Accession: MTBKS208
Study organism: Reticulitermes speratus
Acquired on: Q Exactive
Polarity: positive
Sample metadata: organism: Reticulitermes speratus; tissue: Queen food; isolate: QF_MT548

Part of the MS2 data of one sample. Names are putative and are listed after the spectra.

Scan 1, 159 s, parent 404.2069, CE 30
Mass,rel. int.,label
147.0654,0.079,C6H11O4+
129.0552,0.074,C6H9O3+
122.0687,0.033,
121.0653,0.439,C8H9O+
119.0498,0.022,
111.0447,0.046,C6H7O2+
106.0739,0.070,
105.0706,1.000,C8H9+
93.0706,0.036,
83.0499,0.030,
69.0344,0.105,C4H5O+
Scan 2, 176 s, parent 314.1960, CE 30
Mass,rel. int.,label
268.9123,0.077,
250.9020,0.038,
238.1540,0.021,
237.1494,0.073,C14H21O3+
224.9215,0.029,
212.9227,0.023,
194.9111,0.020,
171.1023,0.083,C9H15O3+
127.0756,0.110,C7H11O2+
112.0844,0.058,
111.0811,1.000,C7H11O+
109.0652,0.037,
93.0706,0.243,C7H9+
91.0548,0.048,C7H7+
84.9604,0.028,
81.0706,0.175,C6H9+
67.0551,0.036,
Scan 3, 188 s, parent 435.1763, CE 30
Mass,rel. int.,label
422.9961,0.066,
370.7068,0.061,
354.2269,0.107,
350.2838,0.070,
295.8762,0.076,
269.0921,0.090,C15H13N2O3+
209.1174,1.000,C12H17O3+
159.8222,0.063,
135.0806,0.196,C9H11O+
132.0445,0.253,C8H6NO+
123.1646,0.068,
106.0656,0.146,C7H8N+
93.0552,0.495,C3H9O3+
75.0447,0.295,C3H7O2+
62.0088,0.058,
57.0343,0.156,C3H5O+
Scan 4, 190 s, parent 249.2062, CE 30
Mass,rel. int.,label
233.1542,0.073,
226.9252,0.092,
165.0920,0.072,
161.0968,0.144,
143.1076,0.050,
128.1155,0.114,
127.1121,0.346,C8H15O+
109.1018,0.099,C8H13+
101.0967,0.071,C6H13O+
101.0601,0.170,C5H9O2+
61.0442,0.043,
59.0501,1.000,C3H7O+
57.0708,0.193,C4H9+
Scan 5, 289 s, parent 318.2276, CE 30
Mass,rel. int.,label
296.9376,0.178,
295.8894,0.168,
272.8565,0.172,
254.9222,0.149,
254.8891,0.721,
253.8816,0.452,
236.8782,0.622,
226.8940,0.237,
225.1008,0.122,
224.9279,0.152,
208.8844,0.180,
153.0551,0.157,C8H9O3+
150.0555,0.128,C8H8NO2+
132.0444,0.130,
125.0964,1.000,C8H13O+
111.1176,0.915,C8H15+
109.1016,0.127,C8H13+
107.0858,0.165,C8H11+
106.0661,0.194,
71.0500,0.182,C4H7O+
69.0707,0.275,C5H9+
Scan 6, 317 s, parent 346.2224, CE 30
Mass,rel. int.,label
333.3103,0.025,
282.8835,0.174,
264.8729,0.202,
263.8755,0.041,
248.2319,0.030,
236.8775,0.038,
221.8420,0.029,
142.0944,0.044,
141.0911,0.695,C8H13O2+
117.9145,0.022,
114.0634,0.054,
113.0602,1.000,C6H9O2+
111.1173,0.156,C8H15+
98.9848,0.112,
73.0291,0.041,C3H5O2+
69.0708,0.161,C5H9+
55.0187,0.172,C3H3O+
Scan 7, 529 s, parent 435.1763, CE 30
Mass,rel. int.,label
360.1093,0.184,C18H18NO7+
353.1533,0.211,
298.1192,0.186,
155.0277,0.163,
132.0449,0.369,C8H6NO+
124.0482,0.168,
104.8901,0.157,
93.0555,1.000,C3H9O3+
75.0447,0.500,C3H7O2+
57.0343,0.240,C3H5O+
Scan 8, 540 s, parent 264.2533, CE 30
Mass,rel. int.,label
247.2272,0.072,C14H31O3+
167.1281,0.047,
149.1173,0.026,
108.0742,0.034,
107.0709,1.000,C4H11O3+
97.0080,0.046,
90.0640,0.032,
89.0605,0.608,
85.1020,0.268,C6H13+
84.9604,0.023,
71.0863,0.287,C5H11+
69.0706,0.022,
57.0708,0.238,C4H9+
Scan 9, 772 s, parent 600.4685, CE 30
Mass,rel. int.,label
367.2048,0.222,
357.2106,0.211,
195.9339,0.189,
133.0862,0.385,C6H13O3+
131.0249,0.193,
89.0606,1.000,C4H9O2+
71.0861,0.217,C5H11+
Scan 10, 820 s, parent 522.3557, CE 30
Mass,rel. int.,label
279.0480,0.023,
185.0762,0.049,
184.0736,1.000,C5H15NO4P+
105.0002,0.022,
86.0970,0.038,
Scan 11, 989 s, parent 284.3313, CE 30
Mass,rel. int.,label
284.3311,1.000,precursor
109.1020,0.010,
85.1018,0.021,C6H13+
71.0862,0.025,C5H11+
57.0706,0.035,C4H9+
Scan 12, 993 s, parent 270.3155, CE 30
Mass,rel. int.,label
270.3156,1.000,precursor
166.9883,0.040,
130.1134,0.042,
126.9985,0.049,
122.9249,0.117,
106.0657,0.056,
97.9940,0.035,
85.1018,0.165,C6H13+
71.0863,0.297,C5H11+
57.0708,0.345,C4H9+
52.0340,0.033,
Scan 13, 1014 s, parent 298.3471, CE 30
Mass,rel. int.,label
298.3470,1.000,precursor
175.2005,0.006,
120.0931,0.007,
85.1020,0.007,C6H13+
57.0706,0.009,C4H9+
Scan 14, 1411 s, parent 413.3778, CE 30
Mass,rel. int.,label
413.3796,0.236,precursor
396.3722,0.292,
395.3672,1.000,C29H47+
269.0145,0.165,
255.2108,0.232,C19H27+
241.1947,0.174,
213.1639,0.273,C16H21+
201.1638,0.253,C15H21+
187.1487,0.258,C14H19+
177.1280,0.152,C12H17O+
173.1325,0.235,C13H17+
161.1331,0.239,C12H17+
159.1176,0.779,C12H15+
149.1327,0.190,C11H17+
147.1174,0.260,C11H15+
135.1171,0.157,C10H15+
133.1016,0.227,C10H13+
123.1169,0.179,C9H15+
109.1021,0.243,C8H13+
105.0705,0.381,C8H9+
97.1017,0.189,C7H13+
95.0864,0.242,C7H11+
85.1020,0.175,C6H13+
83.0861,0.215,C6H11+
81.0706,0.272,C6H9+
71.0863,0.191,C5H11+
69.0708,0.171,C5H9+
57.0706,0.201,C4H9+
Scan 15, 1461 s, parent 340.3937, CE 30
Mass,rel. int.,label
340.3940,1.000,precursor
85.1017,0.014,C6H13+
71.0863,0.021,C5H11+
57.0707,0.032,C4H9+
Scan 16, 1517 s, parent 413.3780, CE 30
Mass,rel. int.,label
395.3683,1.000,C29H47+
354.2385,0.365,
269.0145,0.823,
251.0046,0.647,
241.1951,0.316,C18H25+
173.1329,0.517,C13H17+
159.1178,0.965,C12H15+
147.1169,0.398,C11H15+
134.9071,0.304,
133.1015,0.502,C10H13+
84.9909,0.308,
Scan 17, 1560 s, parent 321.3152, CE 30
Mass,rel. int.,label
321.3163,0.295,precursor
303.3047,0.100,C22H39+
200.1734,0.048,
199.1705,0.094,
159.0466,0.028,
156.1391,0.030,
149.1325,0.048,C11H17+
149.0240,0.193,
137.1330,0.044,C10H17+
130.1317,0.061,
129.1277,0.202,C8H17O+
125.1333,0.047,C9H17+
123.1173,0.056,C9H15+
121.1021,0.055,C9H13+
112.1208,0.321,
111.1175,1.000,C8H15+
109.1020,0.122,C8H13+
97.1020,0.170,C7H13+
95.0865,0.157,C7H11+
85.1021,0.041,C6H13+
83.0864,0.163,C6H11+
81.0706,0.131,C6H9+
71.0863,0.047,C5H11+
70.0740,0.034,
69.0708,0.376,C5H9+
67.0550,0.057,C5H7+
57.0707,0.099,C4H9+
55.0549,0.036,
Scan 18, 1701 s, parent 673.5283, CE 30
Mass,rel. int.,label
574.0122,0.035,
467.2683,0.037,
185.0781,0.037,
184.0735,1.000,C5H15NO4P+
128.1708,0.031,
86.0972,0.062,C5H12N+
71.0210,0.025,
60.0263,0.025,
Scan 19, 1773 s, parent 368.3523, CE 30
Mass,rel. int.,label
327.3444,0.200,
326.3415,0.301,
283.3186,0.612,
282.3158,1.000,C19H40N+
70.0660,0.377,C4H8N+
Scan 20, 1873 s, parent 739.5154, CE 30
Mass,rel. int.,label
490.2875,0.306,
328.6789,0.316,
230.8634,0.266,
193.1426,0.283,
162.9563,1.000,C2H5KO4P+
133.8638,0.319,
93.0427,0.230,
86.0970,0.553,C5H12N+
57.0343,0.191,C3H5O+
Scan 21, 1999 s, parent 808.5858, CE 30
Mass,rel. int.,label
561.1422,0.046,
523.0577,0.041,
410.2560,0.054,
305.0079,0.038,
269.1494,0.034,
184.0737,1.000,C5H15NO4P+
173.0684,0.042,
86.0973,0.058,C5H12N+
Scan 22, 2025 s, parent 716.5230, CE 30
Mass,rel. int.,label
665.7170,0.068,
576.5087,0.489,
575.5027,1.000,
526.1943,0.069,
326.8264,0.062,
239.7337,0.062,
137.1331,0.091,C10H17+
123.1172,0.222,C9H15+
109.1018,0.210,C8H13+
97.1020,0.071,C7H13+
95.0862,0.437,C7H11+
85.1018,0.119,C6H13+
83.0862,0.136,C6H11+
81.0706,0.486,C6H9+
71.0863,0.201,C5H11+
69.0707,0.091,C5H9+
67.0550,0.180,C5H7+
63.9460,0.054,
57.0707,0.212,C4H9+

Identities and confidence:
1 (404.2069): Ion C22H30NO6+, likely [M+NH4]+ of C22H26O6; structure open.
Structure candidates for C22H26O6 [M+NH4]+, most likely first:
  Cc1ccc(C2OC3COC(c4ccc(C)cc4)OC3C(C(O)CO)O2)cc1: 0.47
  Cc1ccc(C2OCC(C(O)C(O)C3COC(c4ccc(C)cc4)O3)O2)cc1: 0.09
  Cc1ccccc1C1OC2COC(c3ccccc3C)OC2C(C(O)CO)O1: 0.04
  Cc1ccc(C2OCC(C3OC(c4ccc(C)cc4)OC3C(O)CO)O2)cc1: 0.03
  none of these: 0.37
2 (314.1960): Ion C16H28NO5+, likely [M+NH4]+ of C16H24O5; structure open. (p = 0.97)
3 (435.1763): The ion is C21H27N2O8+. This ion alone may not settle the call. (p = 0.91)
4 (249.2062): Ion C13H29O4+, likely [M+H]+ of C13H28O4; structure open. Likely class: Organooxygen compounds. (p = 0.99)
5 (318.2276): Ion C16H32NO5+, likely [M+NH4]+ of C16H28O5; structure open. (p = 0.91)
6 (346.2224): Ion C17H32NO6+, likely [M+NH4]+ of C17H28O6; structure open.
7 (435.1763): The ion is C21H27N2O8+. This ion alone may not settle the call. (p = 0.91)
8 (264.2533): Ion C14H34NO3+, likely [M+NH4]+ of C14H30O3; structure open. (p = 0.96).
Structure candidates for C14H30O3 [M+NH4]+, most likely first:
  2-(2-decoxyethoxy)ethanol, CCCCCCCCCCOCCOCCO: 0.24
  2-[2-(8-methylnonoxy)ethoxy]ethanol, CC(C)CCCCCCCOCCOCCO: 0.08
  2-[2-(7-methylnonoxy)ethoxy]ethanol, CCC(C)CCCCCCOCCOCCO: 0.04
  none of these: 0.64
9 (600.4685): Polidocanol, CCCCCCCCCCCCOCCOCCOCCOCCOCCOCCOCCOCCOCCO or a close isomer (C30H62O10, [M+NH4]+). Likely class: Organooxygen compounds. (p = 0.94).
Structure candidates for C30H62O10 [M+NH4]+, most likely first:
  Polidocanol, CCCCCCCCCCCCOCCOCCOCCOCCOCCOCCOCCOCCOCCO: 0.49
  CCCCCCCOCCOCCOCCOCCOCCOCCOCCOCCOCCOCCCCC: 0.10
  none of these: 0.41
10 (522.3557): The ion is C26H53NO7P+. Likely class: Glycerophospholipids. (p = 1.00)
11 (284.3313): The ion is C19H42N+. Likely class: Organonitrogen compounds.
12 (270.3155): The ion is C18H40N+. Likely class: Organonitrogen compounds.
13 (298.3471): The ion is C20H44N+. Likely class: Organonitrogen compounds. (p = 0.92)
14 (413.3778): The ion is C29H49O+. Likely class: Steroids and steroid derivatives. (p = 1.00)
15 (340.3937): The ion is C23H50N+. Likely class: Organonitrogen compounds. (p = 0.95)
16 (413.3780): The ion is C29H49O+.
17 (321.3152): The ion is C22H41O+. May be an in-source fragment.
18 (673.5283): SM 32:2;O2, C37H73N2O6P, [M+H]+; sphingomyelin by its class-specific fragments.
19 (368.3523): The ion is C23H46NO2+. (p = 0.99)
20 (739.5154): Lipid SM 34:2;O2 (C39H77N2O6P, [M+K]+); chains and positions are not fixed. This ion alone may not settle the call.
21 (808.5858): PC 38:5, C46H82NO8P, [M+H]+; phosphatidylcholine by its class-specific fragments. Only the total of carbons and double bonds is known.
22 (716.5230): Lipid: PE 34:2 (C39H74NO8P, [M+H]+).
